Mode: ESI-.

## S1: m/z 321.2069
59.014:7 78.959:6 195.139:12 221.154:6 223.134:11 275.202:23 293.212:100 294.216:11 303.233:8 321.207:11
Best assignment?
The ion is C19H29O4-. Collision energy 27.5.
Annotated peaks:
59.014 C2H3O2-
195.139 C12H19O2-
221.154 C14H21O2-
223.134 C13H19O3- (loss of C6H10O)
275.202 C18H27O2- (loss of CH2O2)
293.212 C18H29O3- (loss of CO)
321.207 precursor

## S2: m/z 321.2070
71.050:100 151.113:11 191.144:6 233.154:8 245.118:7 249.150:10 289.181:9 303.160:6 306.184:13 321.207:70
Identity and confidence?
The ion is C19H29O4-. Collision energy 27.5.
Annotated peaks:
71.050 C4H7O-
151.113 C10H15O-
191.144 C13H19O-
233.154 C15H21O2- (loss of C4H8O2)
249.150 C15H21O3- (loss of C4H8O)
289.181 C18H25O3- (loss of CH4O)
306.184 C18H26O4-•
321.207 precursor

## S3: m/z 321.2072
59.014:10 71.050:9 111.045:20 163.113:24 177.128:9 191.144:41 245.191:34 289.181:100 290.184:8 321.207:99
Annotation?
The ion is C19H29O4-. Collision energy 27.5.
Annotated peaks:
59.014 C2H3O2-
71.050 C4H7O-
111.045 C6H7O2-
163.113 C11H15O-
177.128 C12H17O-
191.144 C13H19O-
245.191 C17H25O- (loss of C2H4O3)
289.181 C18H25O3- (loss of CH4O)
321.207 precursor

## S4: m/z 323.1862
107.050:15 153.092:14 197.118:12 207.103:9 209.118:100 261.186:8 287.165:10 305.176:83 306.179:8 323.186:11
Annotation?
The ion is C18H27O5-. Collision energy 27.5.
Annotated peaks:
107.050 C7H7O-
153.092 C9H13O2-
197.118 C11H17O3-
207.103 C12H15O3-
209.118 C12H17O3-
261.186 C17H25O2- (loss of CH2O3)
305.176 C18H25O4- (loss of H2O)
323.186 precursor

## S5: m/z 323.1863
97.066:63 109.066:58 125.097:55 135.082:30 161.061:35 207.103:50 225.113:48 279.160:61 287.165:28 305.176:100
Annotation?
The ion is C18H27O5-. Collision energy 27.5.
Annotated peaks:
97.066 C6H9O-
109.066 C7H9O-
125.097 C8H13O-
135.082 C9H11O-
161.061 C10H9O2-
207.103 C12H15O3-
225.113 C12H17O4- (loss of C6H10O)
279.160 C16H23O4- (loss of C2H4O)
287.165 C18H23O3- (loss of 2 H2O)
305.176 C18H25O4- (loss of H2O)

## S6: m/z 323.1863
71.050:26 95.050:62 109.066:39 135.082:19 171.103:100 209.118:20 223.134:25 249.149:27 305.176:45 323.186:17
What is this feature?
The ion is C18H27O5-. Collision energy 27.5.
Annotated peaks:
71.050 C4H7O-
95.050 C6H7O-
109.066 C7H9O-
135.082 C9H11O-
171.103 C9H15O3-
209.118 C12H17O3-
223.134 C13H19O3-
249.149 C15H21O3- (loss of C3H6O2)
305.176 C18H25O4- (loss of H2O)
323.186 precursor

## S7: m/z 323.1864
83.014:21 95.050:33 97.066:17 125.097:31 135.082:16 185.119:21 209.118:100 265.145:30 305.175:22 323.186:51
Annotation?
The ion is C18H27O5-. Collision energy 27.5.
Annotated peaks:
83.014 C4H3O2-
95.050 C6H7O-
97.066 C6H9O-
125.097 C8H13O-
135.082 C9H11O-
185.119 C10H17O3-
209.118 C12H17O3-
265.145 C15H21O4- (loss of C3H6O)
323.186 precursor

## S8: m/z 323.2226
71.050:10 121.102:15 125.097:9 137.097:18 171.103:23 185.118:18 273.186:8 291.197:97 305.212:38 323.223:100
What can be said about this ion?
C19H31O4-; most likely C19H32O4 as [M-H]-. No structure assigned. Likely class: Fatty Acyls. Collision energy 27.5.
Annotated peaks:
71.050 C4H7O-
121.102 C9H13-
125.097 C8H13O-
137.097 C9H13O-
171.103 C9H15O3-
185.118 C10H17O3-
273.186 C18H25O2- (loss of CH6O2)
291.197 C18H27O3- (loss of CH4O)
323.223 precursor

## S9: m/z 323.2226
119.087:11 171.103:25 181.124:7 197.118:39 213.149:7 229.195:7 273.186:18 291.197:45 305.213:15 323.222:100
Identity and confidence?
C19H31O4-; most likely C19H32O4 as [M-H]-. No structure assigned. Collision energy 27.5.
Annotated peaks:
119.087 C9H11-
171.103 C9H15O3-
181.124 C11H17O2-
197.118 C11H17O3-
213.149 C12H21O3-
273.186 C18H25O2- (loss of CH6O2)
291.197 C18H27O3- (loss of CH4O)
305.213 C19H29O3- (loss of H2O)
323.222 precursor

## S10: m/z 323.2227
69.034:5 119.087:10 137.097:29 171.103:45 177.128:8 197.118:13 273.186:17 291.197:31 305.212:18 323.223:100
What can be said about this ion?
C19H31O4-; most likely C19H32O4 as [M-H]-. No structure assigned. Likely class: Fatty Acyls. Collision energy 27.5.
Annotated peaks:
69.034 C4H5O-
119.087 C9H11-
137.097 C9H13O-
171.103 C9H15O3-
177.128 C12H17O-
197.118 C11H17O3-
273.186 C18H25O2- (loss of CH6O2)
291.197 C18H27O3- (loss of CH4O)
323.223 precursor

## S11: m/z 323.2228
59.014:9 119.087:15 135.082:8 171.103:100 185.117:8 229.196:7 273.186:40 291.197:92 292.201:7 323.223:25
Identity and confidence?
C19H31O4-; most likely C19H32O4 as [M-H]-. No structure assigned. Likely class: Fatty Acyls. Collision energy 27.5.
Structure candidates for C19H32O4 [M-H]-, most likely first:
9-methoxy-10-oxooctadeca-12,15-dienoic acid, CCC=CCC=CCC(=O)C(CCCCCCCC(=O)O)OC (0.06)
CCC(C=CC=CC=CC(O)CCCCCCCC(=O)O)OC (in silico) (0.05)
not listed (0.89)
Annotated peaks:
59.014 C2H3O2-
119.087 C9H11-
135.082 C9H11O-
171.103 C9H15O3-
229.196 C17H25- (loss of C2H6O4)
273.186 C18H25O2- (loss of CH6O2)
291.197 C18H27O3- (loss of CH4O)
323.223 precursor

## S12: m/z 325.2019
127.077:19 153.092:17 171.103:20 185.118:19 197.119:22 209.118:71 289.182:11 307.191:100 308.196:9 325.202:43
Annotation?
C18H29O5-; most likely C18H30O5 as [M-H]-. No structure assigned. Collision energy 27.5.
Annotated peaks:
127.077 C7H11O2-
153.092 C9H13O2-
171.103 C9H15O3-
185.118 C10H17O3-
197.119 C11H17O3-
209.118 C12H17O3-
289.182 C18H25O3- (loss of 2 H2O)
307.191 C18H27O4- (loss of H2O)
325.202 precursor

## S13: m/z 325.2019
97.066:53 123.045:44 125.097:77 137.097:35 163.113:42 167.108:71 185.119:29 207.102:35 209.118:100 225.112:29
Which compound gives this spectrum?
C18H29O5-; most likely C18H30O5 as [M-H]-. No structure assigned. Collision energy 27.5.
Annotated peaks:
97.066 C6H9O-
123.045 C7H7O2-
125.097 C8H13O-
137.097 C9H13O-
163.113 C11H15O-
167.108 C10H15O2-
185.119 C10H17O3-
207.102 C12H15O3-
209.118 C12H17O3-

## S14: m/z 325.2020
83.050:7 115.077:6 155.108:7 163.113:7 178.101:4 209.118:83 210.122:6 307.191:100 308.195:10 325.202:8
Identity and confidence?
C18H29O5-; most likely C18H30O5 as [M-H]-. No structure assigned. Likely class: Fatty Acyls. Collision energy 27.5.
Annotated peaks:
83.050 C5H7O-
115.077 C6H11O2-
155.108 C9H15O2-
163.113 C11H15O-
209.118 C12H17O3-
307.191 C18H27O4- (loss of H2O)
325.202 precursor

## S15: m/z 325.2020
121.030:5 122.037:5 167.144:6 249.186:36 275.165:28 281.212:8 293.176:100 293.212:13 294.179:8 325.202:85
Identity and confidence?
C18H29O5-; most likely C18H30O5 as [M-H]-. No structure assigned. Collision energy 27.5.
Structure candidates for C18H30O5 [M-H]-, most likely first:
11-(2-methoxy-3,4-dimethyl-5-oxofuran-2-yl)undecanoic acid, COC1(CCCCCCCCCCC(=O)O)OC(=O)C(C)=C1C (0.19)
COC(=O)CCCCCCCCCCC1(O)OC(=O)C(C)=C1C (0.05)
CCC=C(C)C=CCCCC1(OC)CC(C)C(CC(=O)O)OO1 (0.03)
not listed (0.73)
Annotated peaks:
121.030 C7H5O2-
167.144 C11H19O-
249.186 C16H25O2- (loss of C2H4O3)
275.165 C17H23O3- (loss of CH6O2)
281.212 C17H29O3- (loss of CO2)
293.176 C17H25O4- (loss of CH4O)
325.202 precursor

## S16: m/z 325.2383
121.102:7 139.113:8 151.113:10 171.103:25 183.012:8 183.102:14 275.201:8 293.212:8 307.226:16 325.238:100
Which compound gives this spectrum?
The ion is C19H33O4-. Likely class: Fatty Acyls. Collision energy 27.5.
Annotated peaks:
121.102 C9H13-
139.113 C9H15O-
151.113 C10H15O-
171.103 C9H15O3-
183.102 C10H15O3-
293.212 C18H29O3- (loss of CH4O)
325.238 precursor

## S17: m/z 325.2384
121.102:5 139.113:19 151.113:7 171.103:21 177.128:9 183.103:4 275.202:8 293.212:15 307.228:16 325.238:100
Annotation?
The ion is C19H33O4-. Likely class: Fatty Acyls. Collision energy 27.5.
Annotated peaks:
121.102 C9H13-
139.113 C9H15O-
151.113 C10H15O-
171.103 C9H15O3-
177.128 C12H17O-
183.103 C10H15O3-
275.202 C18H27O2- (loss of CH6O2)
293.212 C18H29O3- (loss of CH4O)
307.228 C19H31O3- (loss of H2O)
325.238 precursor

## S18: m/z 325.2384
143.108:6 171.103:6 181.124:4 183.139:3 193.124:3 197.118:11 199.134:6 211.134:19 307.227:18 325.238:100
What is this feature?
The ion is C19H33O4-. Collision energy 27.5.
Annotated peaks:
143.108 C8H15O2-
171.103 C9H15O3-
181.124 C11H17O2-
183.139 C11H19O2-
193.124 C12H17O2-
197.118 C11H17O3-
199.134 C11H19O3-
211.134 C12H19O3-
325.238 precursor

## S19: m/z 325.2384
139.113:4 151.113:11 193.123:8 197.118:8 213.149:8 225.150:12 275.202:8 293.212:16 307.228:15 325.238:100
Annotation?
The ion is C19H33O4-. Likely class: Fatty Acyls. Collision energy 27.5.
Annotated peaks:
139.113 C9H15O-
151.113 C10H15O-
193.123 C12H17O2-
197.118 C11H17O3-
213.149 C12H21O3-
225.150 C13H21O3-
275.202 C18H27O2- (loss of CH6O2)
293.212 C18H29O3- (loss of CH4O)
307.228 C19H31O3- (loss of H2O)
325.238 precursor

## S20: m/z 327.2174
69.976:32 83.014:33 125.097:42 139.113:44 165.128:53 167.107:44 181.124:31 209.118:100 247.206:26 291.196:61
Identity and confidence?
The ion is C18H31O5-. Collision energy 27.5.
Annotated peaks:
83.014 C4H3O2-
125.097 C8H13O-
139.113 C9H15O-
165.128 C11H17O-
167.107 C10H15O2-
181.124 C11H17O2-
209.118 C12H17O3-

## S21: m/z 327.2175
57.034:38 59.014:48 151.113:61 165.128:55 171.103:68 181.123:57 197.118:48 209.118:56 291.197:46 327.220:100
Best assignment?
The ion is C18H31O5-. Collision energy 27.5.
Annotated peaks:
57.034 C3H5O-
59.014 C2H3O2-
151.113 C10H15O-
165.128 C11H17O-
171.103 C9H15O3-
181.123 C11H17O2-
197.118 C11H17O3-
209.118 C12H17O3-
291.197 C18H27O3- (loss of 2 H2O)
327.220 precursor

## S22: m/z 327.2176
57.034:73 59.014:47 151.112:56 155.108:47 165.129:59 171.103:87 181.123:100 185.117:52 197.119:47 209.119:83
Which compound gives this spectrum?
The ion is C18H31O5-. Collision energy 27.5.
Annotated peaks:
57.034 C3H5O-
59.014 C2H3O2-
151.112 C10H15O-
155.108 C9H15O2-
165.129 C11H17O-
171.103 C9H15O3-
181.123 C11H17O2-
197.119 C11H17O3-
209.119 C12H17O3-

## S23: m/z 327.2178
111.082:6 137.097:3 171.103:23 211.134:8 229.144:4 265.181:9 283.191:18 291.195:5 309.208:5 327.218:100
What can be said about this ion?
The ion is C18H31O5-. Likely class: Fatty Acyls. Collision energy 27.5.
Annotated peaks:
111.082 C7H11O-
137.097 C9H13O-
171.103 C9H15O3-
211.134 C12H19O3-
265.181 C16H25O3- (loss of C2H6O2)
283.191 C16H27O4- (loss of C2H4O)
309.208 C18H29O4- (loss of H2O)
327.218 precursor

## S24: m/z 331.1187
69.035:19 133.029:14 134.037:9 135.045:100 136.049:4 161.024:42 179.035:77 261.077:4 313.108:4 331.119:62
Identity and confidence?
C18H19O6-; most likely C18H20O6 as [M-H]-. No structure assigned. Collision energy 27.5.
Annotated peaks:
69.035 C4H5O-
133.029 C8H5O2-
135.045 C8H7O2-
161.024 C9H5O3-
179.035 C9H7O4-
313.108 C18H17O5- (loss of H2O)
331.119 precursor

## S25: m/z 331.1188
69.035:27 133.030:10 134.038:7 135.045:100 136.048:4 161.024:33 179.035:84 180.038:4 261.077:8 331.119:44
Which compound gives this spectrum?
C18H19O6-; most likely C18H20O6 as [M-H]-. No structure assigned. Likely class: Cinnamic acids and derivatives. Collision energy 27.5.
Annotated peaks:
69.035 C4H5O-
133.030 C8H5O2-
135.045 C8H7O2-
161.024 C9H5O3-
179.035 C9H7O4-
261.077 C14H13O5- (loss of C4H6O)
331.119 precursor

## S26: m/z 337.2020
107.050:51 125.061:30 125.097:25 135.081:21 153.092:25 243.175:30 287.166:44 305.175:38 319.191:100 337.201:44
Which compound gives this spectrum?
The ion is C19H29O5-. Likely class: Fatty Acyls. Collision energy 27.5.
Annotated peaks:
107.050 C7H7O-
125.061 C7H9O2-
125.097 C8H13O-
135.081 C9H11O-
153.092 C9H13O2-
287.166 C18H23O3- (loss of CH6O2)
319.191 C19H27O4- (loss of H2O)
337.201 precursor

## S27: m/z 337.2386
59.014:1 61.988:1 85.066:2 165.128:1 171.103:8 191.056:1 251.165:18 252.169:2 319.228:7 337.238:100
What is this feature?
The ion is C20H33O4-. Collision energy 27.5.
Annotated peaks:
59.014 C2H3O2-
85.066 C5H9O-
165.128 C11H17O-
171.103 C9H15O3-
251.165 C15H23O3- (loss of C5H10O)
319.228 C20H31O3- (loss of H2O)
337.238 precursor

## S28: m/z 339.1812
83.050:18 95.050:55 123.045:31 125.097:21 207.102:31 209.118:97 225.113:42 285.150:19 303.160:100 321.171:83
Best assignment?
C18H27O6-; most likely C18H28O6 as [M-H]-. No structure assigned. Collision energy 27.5.
Annotated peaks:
83.050 C5H7O-
95.050 C6H7O-
123.045 C7H7O2-
125.097 C8H13O-
207.102 C12H15O3-
209.118 C12H17O3-
225.113 C12H17O4-
285.150 C18H21O3- (loss of 3 H2O)
303.160 C18H23O4- (loss of 2 H2O)
321.171 C18H25O5- (loss of H2O)

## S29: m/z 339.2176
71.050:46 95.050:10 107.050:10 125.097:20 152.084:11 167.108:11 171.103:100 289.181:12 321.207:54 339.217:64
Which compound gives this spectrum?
C19H31O5-; most likely C19H32O5 as [M-H]-. No structure assigned. Likely class: Fatty Acyls. Collision energy 27.5.
Annotated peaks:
71.050 C4H7O-
95.050 C6H7O-
107.050 C7H7O-
125.097 C8H13O-
152.084 C9H12O2-•
167.108 C10H15O2-
171.103 C9H15O3-
289.181 C18H25O3- (loss of CH6O2)
339.217 precursor

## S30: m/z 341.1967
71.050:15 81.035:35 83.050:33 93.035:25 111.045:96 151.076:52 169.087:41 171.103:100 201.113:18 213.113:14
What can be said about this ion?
The ion is C18H29O6-. Collision energy 27.5.
Annotated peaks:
71.050 C4H7O-
81.035 C5H5O-
83.050 C5H7O-
93.035 C6H5O-
111.045 C6H7O2-
151.076 C9H11O2-
169.087 C9H13O3-
171.103 C9H15O3-
201.113 C10H17O4-
213.113 C11H17O4-
